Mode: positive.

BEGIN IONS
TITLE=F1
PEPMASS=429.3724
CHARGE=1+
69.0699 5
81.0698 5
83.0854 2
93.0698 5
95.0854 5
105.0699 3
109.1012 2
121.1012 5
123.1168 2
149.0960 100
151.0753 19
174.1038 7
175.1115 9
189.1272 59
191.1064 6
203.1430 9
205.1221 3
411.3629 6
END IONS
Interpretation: The ion is C29H49O2+. Likely class: Prenol lipids. Estimated probability 1.00. RT 7.3 min.
Peak assignments: 411.3629 C29H47O+ loss of H2O | 203.1430 C14H19O+ | 191.1064 C12H15O2+ | 189.1272 C13H17O+ | 175.1115 C12H15O+ | 151.0753 C9H11O2+ | 149.0960 C10H13O+ | 121.1012 C9H13+ | 95.0854 C7H11+ | 93.0698 C7H9+ | 81.0698 C6H9+ | 69.0699 C5H9+

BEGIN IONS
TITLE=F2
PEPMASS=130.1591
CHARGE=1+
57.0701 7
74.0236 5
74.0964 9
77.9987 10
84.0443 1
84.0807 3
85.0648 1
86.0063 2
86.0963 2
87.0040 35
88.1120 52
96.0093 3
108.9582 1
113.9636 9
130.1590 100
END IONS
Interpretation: The ion is C8H20N+. Likely class: Organonitrogen compounds. Estimated probability 1.00. RT 7.4 min.
Peak assignments: 130.1590 C8H20N+ (precursor) | 88.1120 C5H14N+ loss of C3H6 | 86.0963 C5H12N+ loss of C3H8 | 74.0964 C4H12N+ loss of C4H8 | 57.0701 C4H9+ loss of C4H11N

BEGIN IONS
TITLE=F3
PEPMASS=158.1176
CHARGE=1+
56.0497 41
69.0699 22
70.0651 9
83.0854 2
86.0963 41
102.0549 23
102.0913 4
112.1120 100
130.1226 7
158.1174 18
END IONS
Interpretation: Likely formula C8H15NO2 ([M+H]+, ion C8H16NO2+). Likely class: Carboxylic acids and derivatives. Estimated probability 0.87. RT 7.3 min.
Structure candidates for C8H15NO2 [M+H]+, most likely first: 2-(ethenylamino)-4-methylpentanoic acid, C=CNC(CC(C)C)C(=O)O, p=13% | 2-methyl-4-(2-methylpropyl)-1,3-oxazolidin-5-one, CC(C)CC1NC(C)OC1=O, p=4% | something else, p=83%
Peak assignments: 158.1174 C8H16NO2+ (precursor) | 130.1226 C7H16NO+ loss of CO | 112.1120 C7H14N+ loss of CH2O2 | 102.0913 C5H12NO+ loss of C3H4O | 102.0549 C4H8NO2+ loss of C4H8 | 86.0963 C5H12N+ loss of C3H4O2 | 70.0651 C4H8N+ loss of C4H8O2 | 69.0699 C5H9+ loss of C3H7NO2 | 56.0497 C3H6N+ loss of C5H10O2

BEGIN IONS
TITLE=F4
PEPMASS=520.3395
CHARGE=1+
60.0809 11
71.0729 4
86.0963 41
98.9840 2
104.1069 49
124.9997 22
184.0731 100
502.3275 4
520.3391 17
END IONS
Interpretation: Fragments are those of a lysophosphatidylcholine. Mass fits LPC 18:2, C26H50NO7P, as [M+H]+. Double-bond position and branching are not determined. RT 7.4 min.
Peak assignments: 520.3391 C26H51NO7P+ (precursor) | 184.0731 C5H15NO4P+ | 124.9997 C2H6O4P+ | 104.1069 C5H14NO+ | 86.0963 C5H12N+ | 60.0809 C3H10N+

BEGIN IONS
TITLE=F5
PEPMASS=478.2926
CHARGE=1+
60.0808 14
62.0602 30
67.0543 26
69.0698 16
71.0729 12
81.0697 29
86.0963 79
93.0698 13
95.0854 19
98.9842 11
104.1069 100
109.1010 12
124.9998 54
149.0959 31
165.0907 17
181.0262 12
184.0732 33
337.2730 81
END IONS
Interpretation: The ion is C23H45NO7P+. Likely class: Glycerophospholipids. Estimated probability 1.00. RT 7.4 min.
Peak assignments: 337.2730 C21H37O3+ loss of C2H8NO4P | 184.0732 C5H15NO4P+ | 181.0262 C5H10O5P+ | 165.0907 C10H13O2+ | 149.0959 C10H13O+ | 124.9998 C2H6O4P+ | 109.1010 C8H13+ | 104.1069 C5H14NO+ | 98.9842 H4O4P+ | 95.0854 C7H11+ | 93.0698 C7H9+ | 86.0963 C5H12N+ | 81.0697 C6H9+ | 69.0698 C5H9+ | 67.0543 C5H7+ | 62.0602 C2H8NO+ | 60.0808 C3H10N+

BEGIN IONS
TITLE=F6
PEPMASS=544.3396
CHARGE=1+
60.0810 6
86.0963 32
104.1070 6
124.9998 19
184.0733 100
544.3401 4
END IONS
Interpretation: LPC 20:4, C28H50NO7P, [M+H]+; lysophosphatidylcholine by its class-specific fragments. RT 7.3 min.
Peak assignments: 544.3401 C28H51NO7P+ (precursor) | 184.0733 C5H15NO4P+ | 124.9998 C2H6O4P+ | 104.1070 C5H14NO+ | 86.0963 C5H12N+ | 60.0810 C3H10N+

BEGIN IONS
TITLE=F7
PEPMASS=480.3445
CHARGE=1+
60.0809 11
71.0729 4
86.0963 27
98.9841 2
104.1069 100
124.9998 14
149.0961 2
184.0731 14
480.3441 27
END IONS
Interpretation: The ion is C24H51NO6P+. Likely class: Glycerophospholipids. Estimated probability 1.00. RT 7.4 min.
Peak assignments: 480.3441 C24H51NO6P+ (precursor) | 184.0731 C5H15NO4P+ | 124.9998 C2H6O4P+ | 104.1069 C5H14NO+ | 86.0963 C5H12N+ | 60.0809 C3H10N+

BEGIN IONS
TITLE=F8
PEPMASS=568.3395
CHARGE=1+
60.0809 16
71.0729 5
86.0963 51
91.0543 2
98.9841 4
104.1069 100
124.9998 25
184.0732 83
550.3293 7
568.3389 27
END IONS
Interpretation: Fragments are those of a lysophosphatidylcholine. Mass fits LPC 22:6, C30H50NO7P, as [M+H]+. RT 7.4 min.
Peak assignments: 568.3389 C30H51NO7P+ (precursor) | 550.3293 C30H49NO6P+ loss of H2O | 184.0732 C5H15NO4P+ | 124.9998 C2H6O4P+ | 104.1069 C5H14NO+ | 86.0963 C5H12N+ | 60.0809 C3H10N+

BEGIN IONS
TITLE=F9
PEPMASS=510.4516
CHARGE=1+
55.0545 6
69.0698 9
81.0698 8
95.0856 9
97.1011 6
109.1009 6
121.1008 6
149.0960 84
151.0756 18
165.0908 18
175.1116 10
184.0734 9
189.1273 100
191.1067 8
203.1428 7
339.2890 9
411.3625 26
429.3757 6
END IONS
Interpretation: Level 4: C31H60NO4+. RT 7.4 min.
Peak assignments: 411.3625 C29H47O+ loss of C2H13NO3 | 339.2890 C21H39O3+ loss of C10H21NO | 203.1428 C14H19O+ | 191.1067 C12H15O2+ | 189.1273 C13H17O+ | 175.1116 C12H15O+ | 165.0908 C10H13O2+ | 151.0756 C9H11O2+ | 149.0960 C10H13O+ | 121.1008 C9H13+ | 109.1009 C8H13+ | 97.1011 C7H13+ | 95.0856 C7H11+ | 81.0698 C6H9+ | 69.0698 C5H9+ | 55.0545 C4H7+

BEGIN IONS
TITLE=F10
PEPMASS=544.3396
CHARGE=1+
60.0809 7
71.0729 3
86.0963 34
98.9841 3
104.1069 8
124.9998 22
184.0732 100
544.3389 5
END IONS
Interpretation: [M+H]+ of LPC 20:4, C28H50NO7P (rule-based lipid annotation). RT 7.3 min.
Peak assignments: 544.3389 C28H51NO7P+ (precursor) | 184.0732 C5H15NO4P+ | 124.9998 C2H6O4P+ | 104.1069 C5H14NO+ | 86.0963 C5H12N+ | 60.0809 C3H10N+

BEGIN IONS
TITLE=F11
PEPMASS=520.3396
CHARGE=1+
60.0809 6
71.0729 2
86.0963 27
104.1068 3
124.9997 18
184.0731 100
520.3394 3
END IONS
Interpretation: Fragments are those of a lysophosphatidylcholine. Mass fits LPC 18:2, C26H50NO7P, as [M+H]+. RT 7.3 min.
Peak assignments: 520.3394 C26H51NO7P+ (precursor) | 184.0731 C5H15NO4P+ | 124.9997 C2H6O4P+ | 86.0963 C5H12N+ | 60.0809 C3H10N+

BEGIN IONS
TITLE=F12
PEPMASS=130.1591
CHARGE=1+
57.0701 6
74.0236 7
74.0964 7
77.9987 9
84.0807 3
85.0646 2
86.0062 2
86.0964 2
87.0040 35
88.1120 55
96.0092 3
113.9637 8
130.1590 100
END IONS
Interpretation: The ion is C8H20N+. Likely class: Organonitrogen compounds. Estimated probability 1.00. RT 7.2 min.
Peak assignments: 130.1590 C8H20N+ (precursor) | 88.1120 C5H14N+ loss of C3H6 | 74.0964 C4H12N+ loss of C4H8 | 57.0701 C4H9+ loss of C4H11N

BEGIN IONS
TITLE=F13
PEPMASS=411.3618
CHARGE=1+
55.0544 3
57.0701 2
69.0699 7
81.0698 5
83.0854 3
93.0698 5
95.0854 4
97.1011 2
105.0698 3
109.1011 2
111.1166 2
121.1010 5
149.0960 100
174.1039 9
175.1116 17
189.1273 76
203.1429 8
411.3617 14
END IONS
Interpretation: The ion is C29H47O+. Likely class: Prenol lipids. Estimated probability 0.99. RT 7.3 min.
Peak assignments: 411.3617 C29H47O+ (precursor) | 203.1429 C14H19O+ | 189.1273 C13H17O+ | 175.1116 C12H15O+ | 149.0960 C10H13O+ | 121.1010 C9H13+ | 93.0698 C7H9+ | 81.0698 C6H9+ | 69.0699 C5H9+

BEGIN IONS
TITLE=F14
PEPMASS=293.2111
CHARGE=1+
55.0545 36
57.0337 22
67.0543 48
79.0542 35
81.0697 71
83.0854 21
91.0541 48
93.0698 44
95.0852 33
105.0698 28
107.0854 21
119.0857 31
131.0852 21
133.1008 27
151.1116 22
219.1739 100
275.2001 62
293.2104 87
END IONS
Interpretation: The ion is C18H29O3+. Estimated probability 1.00. RT 7.2 min.
Peak assignments: 293.2104 C18H29O3+ (precursor) | 275.2001 C18H27O2+ loss of H2O | 219.1739 C15H23O+ loss of C3H6O2 | 151.1116 C10H15O+ loss of C8H14O2 | 133.1008 C10H13+ loss of C8H16O3 | 131.0852 C10H11+ loss of C8H18O3 | 119.0857 C9H11+ loss of C9H18O3 | 107.0854 C8H11+ loss of C10H18O3 | 105.0698 C8H9+ loss of C10H20O3 | 95.0852 C7H11+ loss of C11H18O3 | 93.0698 C7H9+ | 91.0541 C7H7+ | 83.0854 C6H11+ | 81.0697 C6H9+ | 79.0542 C6H7+ | 67.0543 C5H7+ | 57.0337 C3H5O+ | 55.0545 C4H7+

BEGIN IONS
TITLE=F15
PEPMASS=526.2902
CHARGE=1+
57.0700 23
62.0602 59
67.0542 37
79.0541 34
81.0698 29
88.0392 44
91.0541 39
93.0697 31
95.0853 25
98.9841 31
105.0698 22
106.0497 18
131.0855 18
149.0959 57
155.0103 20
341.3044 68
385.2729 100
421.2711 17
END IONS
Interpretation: LPE 22:6, C27H44NO7P, [M+H]+; lysophosphatidylethanolamine by its class-specific fragments. RT 7.3 min.
Peak assignments: 421.2711 C21H42O6P+ loss of C6H3NO | 385.2729 C25H37O3+ loss of C2H8NO4P | 341.3044 C21H41O3+ loss of C6H4NO4P | 155.0103 C3H8O5P+ | 149.0959 C10H13O+ | 131.0855 C10H11+ | 106.0497 C3H8NO3+ | 105.0698 C8H9+ | 98.9841 H4O4P+ | 95.0853 C7H11+ | 93.0697 C7H9+ | 91.0541 C7H7+ | 88.0392 C3H6NO2+ | 81.0698 C6H9+ | 79.0541 C6H7+ | 67.0542 C5H7+ | 62.0602 C2H8NO+ | 57.0700 C4H9+

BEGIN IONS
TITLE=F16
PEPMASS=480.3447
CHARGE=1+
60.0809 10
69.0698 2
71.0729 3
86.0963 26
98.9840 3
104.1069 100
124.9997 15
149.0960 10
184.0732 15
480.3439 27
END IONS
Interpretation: The ion is C24H51NO6P+. Likely class: Glycerophospholipids. Estimated probability 1.00. RT 7.5 min.
Peak assignments: 480.3439 C24H51NO6P+ (precursor) | 184.0732 C5H15NO4P+ | 149.0960 C10H13O+ | 124.9997 C2H6O4P+ | 104.1069 C5H14NO+ | 86.0963 C5H12N+ | 60.0809 C3H10N+

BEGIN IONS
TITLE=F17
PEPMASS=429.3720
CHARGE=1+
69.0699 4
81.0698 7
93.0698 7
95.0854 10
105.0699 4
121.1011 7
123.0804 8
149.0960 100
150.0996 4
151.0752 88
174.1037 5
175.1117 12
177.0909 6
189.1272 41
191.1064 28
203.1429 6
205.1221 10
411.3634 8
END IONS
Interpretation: The ion is C29H49O2+. Likely class: Prenol lipids. Estimated probability 0.99. RT 7.3 min.
Peak assignments: 411.3634 C29H47O+ loss of H2O | 205.1221 C13H17O2+ | 203.1429 C14H19O+ | 191.1064 C12H15O2+ | 189.1272 C13H17O+ | 177.0909 C11H13O2+ | 175.1117 C12H15O+ | 151.0752 C9H11O2+ | 149.0960 C10H13O+ | 123.0804 C8H11O+ | 121.1011 C9H13+ | 105.0699 C8H9+ | 95.0854 C7H11+ | 93.0698 C7H9+ | 81.0698 C6H9+

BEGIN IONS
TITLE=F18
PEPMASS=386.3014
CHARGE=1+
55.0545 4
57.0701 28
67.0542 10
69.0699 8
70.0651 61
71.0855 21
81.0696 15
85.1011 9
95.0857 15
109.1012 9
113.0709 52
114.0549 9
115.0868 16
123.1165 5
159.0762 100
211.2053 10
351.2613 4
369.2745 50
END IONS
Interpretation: [M+H]+ of Citrulline-C14:0 (C20H39N3O4); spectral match. CCCCCCCCCCCCCC(=O)NC(CCCNC(N)=O)C(=O)O Chain, branch and double-bond positions are not determined. RT 7.3 min.
Peak assignments: 159.0762 C6H11N2O3+ | 123.1165 C9H15+ | 115.0868 C5H11N2O+ | 114.0549 C5H8NO2+ | 113.0709 C5H9N2O+ | 109.1012 C8H13+ | 95.0857 C7H11+ | 85.1011 C6H13+ | 81.0696 C6H9+ | 71.0855 C5H11+ | 70.0651 C4H8N+ | 69.0699 C5H9+ | 67.0542 C5H7+ | 57.0701 C4H9+ | 55.0545 C4H7+

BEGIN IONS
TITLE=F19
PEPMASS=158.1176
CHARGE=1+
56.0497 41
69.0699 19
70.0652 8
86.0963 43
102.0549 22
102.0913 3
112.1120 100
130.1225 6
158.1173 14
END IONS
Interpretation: Likely formula C8H15NO2 ([M+H]+, ion C8H16NO2+). Likely class: Carboxylic acids and derivatives. Estimated probability 0.87. RT 7.3 min.
Structure candidates for C8H15NO2 [M+H]+, most likely first: 2-(ethenylamino)-4-methylpentanoic acid, C=CNC(CC(C)C)C(=O)O, p=13% | 2-methyl-4-(2-methylpropyl)-1,3-oxazolidin-5-one, CC(C)CC1NC(C)OC1=O, p=4% | something else, p=83%
Peak assignments: 158.1173 C8H16NO2+ (precursor) | 130.1225 C7H16NO+ loss of CO | 112.1120 C7H14N+ loss of CH2O2 | 102.0549 C4H8NO2+ loss of C4H8 | 86.0963 C5H12N+ loss of C3H4O2 | 70.0652 C4H8N+ loss of C4H8O2 | 69.0699 C5H9+ loss of C3H7NO2 | 56.0497 C3H6N+ loss of C5H10O2

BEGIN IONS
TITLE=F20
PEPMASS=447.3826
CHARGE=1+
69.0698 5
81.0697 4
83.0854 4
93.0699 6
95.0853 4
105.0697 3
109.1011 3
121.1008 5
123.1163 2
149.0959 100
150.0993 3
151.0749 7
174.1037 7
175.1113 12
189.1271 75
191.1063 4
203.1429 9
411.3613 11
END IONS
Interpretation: The ion is C29H51O3+. Likely class: Prenol lipids. Estimated probability 1.00. RT 7.4 min.
Peak assignments: 411.3613 C29H47O+ loss of 2 H2O | 203.1429 C14H19O+ | 189.1271 C13H17O+ | 175.1113 C12H15O+ | 151.0749 C9H11O2+ | 149.0959 C10H13O+ | 121.1008 C9H13+ | 95.0853 C7H11+ | 93.0699 C7H9+ | 83.0854 C6H11+ | 81.0697 C6H9+ | 69.0698 C5H9+

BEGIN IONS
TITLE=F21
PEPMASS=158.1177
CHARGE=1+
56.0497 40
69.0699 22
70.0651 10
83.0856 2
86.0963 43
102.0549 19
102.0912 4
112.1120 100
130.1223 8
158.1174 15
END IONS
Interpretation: Likely formula C8H15NO2 ([M+H]+, ion C8H16NO2+). Likely class: Carboxylic acids and derivatives. Estimated probability 0.87. RT 7.2 min.
Structure candidates for C8H15NO2 [M+H]+, most likely first: 2-(ethenylamino)-4-methylpentanoic acid, C=CNC(CC(C)C)C(=O)O, p=13% | 2-methyl-4-(2-methylpropyl)-1,3-oxazolidin-5-one, CC(C)CC1NC(C)OC1=O, p=4% | something else, p=83%
Peak assignments: 158.1174 C8H16NO2+ (precursor) | 130.1223 C7H16NO+ loss of CO | 112.1120 C7H14N+ loss of CH2O2 | 102.0549 C4H8NO2+ loss of C4H8 | 86.0963 C5H12N+ loss of C3H4O2 | 70.0651 C4H8N+ loss of C4H8O2 | 69.0699 C5H9+ loss of C3H7NO2 | 56.0497 C3H6N+ loss of C5H10O2

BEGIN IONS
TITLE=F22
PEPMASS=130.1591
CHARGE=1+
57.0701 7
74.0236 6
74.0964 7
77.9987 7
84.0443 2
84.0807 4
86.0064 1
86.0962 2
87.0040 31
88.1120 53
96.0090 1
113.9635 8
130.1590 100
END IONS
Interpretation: The ion is C8H20N+. Likely class: Organonitrogen compounds. Estimated probability 1.00. RT 7.3 min.
Peak assignments: 130.1590 C8H20N+ (precursor) | 88.1120 C5H14N+ loss of C3H6 | 74.0964 C4H12N+ loss of C4H8 | 57.0701 C4H9+ loss of C4H11N

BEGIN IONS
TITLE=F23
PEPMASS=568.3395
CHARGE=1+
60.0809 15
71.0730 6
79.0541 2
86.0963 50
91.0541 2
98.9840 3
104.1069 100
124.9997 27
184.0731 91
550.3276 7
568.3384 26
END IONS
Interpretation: Level 3: LPC 22:6 | C30H50NO7P | [M+H]+. Double-bond position and branching are not determined. RT 7.4 min.
Peak assignments: 568.3384 C30H51NO7P+ (precursor) | 550.3276 C30H49NO6P+ loss of H2O | 184.0731 C5H15NO4P+ | 124.9997 C2H6O4P+ | 104.1069 C5H14NO+ | 86.0963 C5H12N+ | 60.0809 C3H10N+

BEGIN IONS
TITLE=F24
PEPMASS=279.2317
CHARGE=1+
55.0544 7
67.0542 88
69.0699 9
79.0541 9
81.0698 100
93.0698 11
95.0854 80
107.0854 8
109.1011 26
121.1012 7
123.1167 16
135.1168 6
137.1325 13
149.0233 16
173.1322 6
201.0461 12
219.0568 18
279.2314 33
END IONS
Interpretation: The ion is C18H31O2+. Likely class: Fatty Acyls. Estimated probability 1.00. RT 7.4 min.
Peak assignments: 279.2314 C18H31O2+ (precursor) | 137.1325 C10H17+ loss of C8H14O2 | 135.1168 C10H15+ loss of C8H16O2 | 123.1167 C9H15+ loss of C9H16O2 | 121.1012 C9H13+ loss of C9H18O2 | 109.1011 C8H13+ loss of C10H18O2 | 107.0854 C8H11+ loss of C10H20O2 | 95.0854 C7H11+ loss of C11H20O2 | 93.0698 C7H9+ loss of C11H22O2 | 81.0698 C6H9+ loss of C12H22O2 | 79.0541 C6H7+ | 69.0699 C5H9+ | 67.0542 C5H7+ | 55.0544 C4H7+

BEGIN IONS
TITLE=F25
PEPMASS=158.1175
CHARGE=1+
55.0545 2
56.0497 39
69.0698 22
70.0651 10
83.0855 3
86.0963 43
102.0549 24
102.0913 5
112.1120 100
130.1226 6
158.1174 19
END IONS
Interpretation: Likely formula C8H15NO2 ([M+H]+, ion C8H16NO2+). Estimated probability 0.87. RT 7.4 min.
Structure candidates for C8H15NO2 [M+H]+, most likely first: 2-(ethenylamino)-4-methylpentanoic acid, C=CNC(CC(C)C)C(=O)O, p=13% | 2-methyl-4-(2-methylpropyl)-1,3-oxazolidin-5-one, CC(C)CC1NC(C)OC1=O, p=4% | something else, p=83%
Peak assignments: 158.1174 C8H16NO2+ (precursor) | 130.1226 C7H16NO+ loss of CO | 112.1120 C7H14N+ loss of CH2O2 | 102.0913 C5H12NO+ loss of C3H4O | 102.0549 C4H8NO2+ loss of C4H8 | 86.0963 C5H12N+ loss of C3H4O2 | 70.0651 C4H8N+ loss of C4H8O2 | 69.0698 C5H9+ loss of C3H7NO2 | 56.0497 C3H6N+ loss of C5H10O2

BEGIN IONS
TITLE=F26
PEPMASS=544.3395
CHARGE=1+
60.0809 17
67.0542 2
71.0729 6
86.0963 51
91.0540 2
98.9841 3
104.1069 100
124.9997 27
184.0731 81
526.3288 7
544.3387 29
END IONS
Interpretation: Fragments are those of a lysophosphatidylcholine. Mass fits LPC 20:4, C28H50NO7P, as [M+H]+. RT 7.4 min.
Peak assignments: 544.3387 C28H51NO7P+ (precursor) | 526.3288 C28H49NO6P+ loss of H2O | 184.0731 C5H15NO4P+ | 124.9997 C2H6O4P+ | 104.1069 C5H14NO+ | 86.0963 C5H12N+ | 60.0809 C3H10N+

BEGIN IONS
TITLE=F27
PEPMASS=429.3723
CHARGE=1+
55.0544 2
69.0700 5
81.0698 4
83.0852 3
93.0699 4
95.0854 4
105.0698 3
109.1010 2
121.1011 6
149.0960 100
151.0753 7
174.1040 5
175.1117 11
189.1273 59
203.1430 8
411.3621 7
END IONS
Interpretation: The ion is C29H49O2+. Likely class: Prenol lipids. Estimated probability 1.00. RT 7.4 min.
Peak assignments: 411.3621 C29H47O+ loss of H2O | 203.1430 C14H19O+ | 189.1273 C13H17O+ | 175.1117 C12H15O+ | 151.0753 C9H11O2+ | 149.0960 C10H13O+ | 121.1011 C9H13+ | 95.0854 C7H11+ | 93.0699 C7H9+ | 81.0698 C6H9+ | 69.0700 C5H9+

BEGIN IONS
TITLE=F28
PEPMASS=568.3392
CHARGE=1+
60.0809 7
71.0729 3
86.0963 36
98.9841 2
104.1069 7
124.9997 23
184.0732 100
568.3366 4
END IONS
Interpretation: lysophosphatidylcholine; LPC 22:6; C30H50NO7P; [M+H]+. Double-bond position and branching are not determined. RT 7.3 min.
Peak assignments: 568.3366 C30H51NO7P+ (precursor) | 184.0732 C5H15NO4P+ | 124.9997 C2H6O4P+ | 104.1069 C5H14NO+ | 86.0963 C5H12N+ | 60.0809 C3H10N+

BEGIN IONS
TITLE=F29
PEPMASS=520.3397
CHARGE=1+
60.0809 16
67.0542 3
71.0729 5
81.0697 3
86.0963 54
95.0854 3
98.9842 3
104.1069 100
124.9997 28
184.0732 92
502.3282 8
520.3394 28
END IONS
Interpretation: Level 3: LPC 18:2 | C26H50NO7P | [M+H]+. RT 7.4 min.
Peak assignments: 520.3394 C26H51NO7P+ (precursor) | 502.3282 C26H49NO6P+ loss of H2O | 184.0732 C5H15NO4P+ | 124.9997 C2H6O4P+ | 104.1069 C5H14NO+ | 86.0963 C5H12N+ | 60.0809 C3H10N+

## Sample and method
Sample origin: Mus musculus
MS platform: Q Exactive
Study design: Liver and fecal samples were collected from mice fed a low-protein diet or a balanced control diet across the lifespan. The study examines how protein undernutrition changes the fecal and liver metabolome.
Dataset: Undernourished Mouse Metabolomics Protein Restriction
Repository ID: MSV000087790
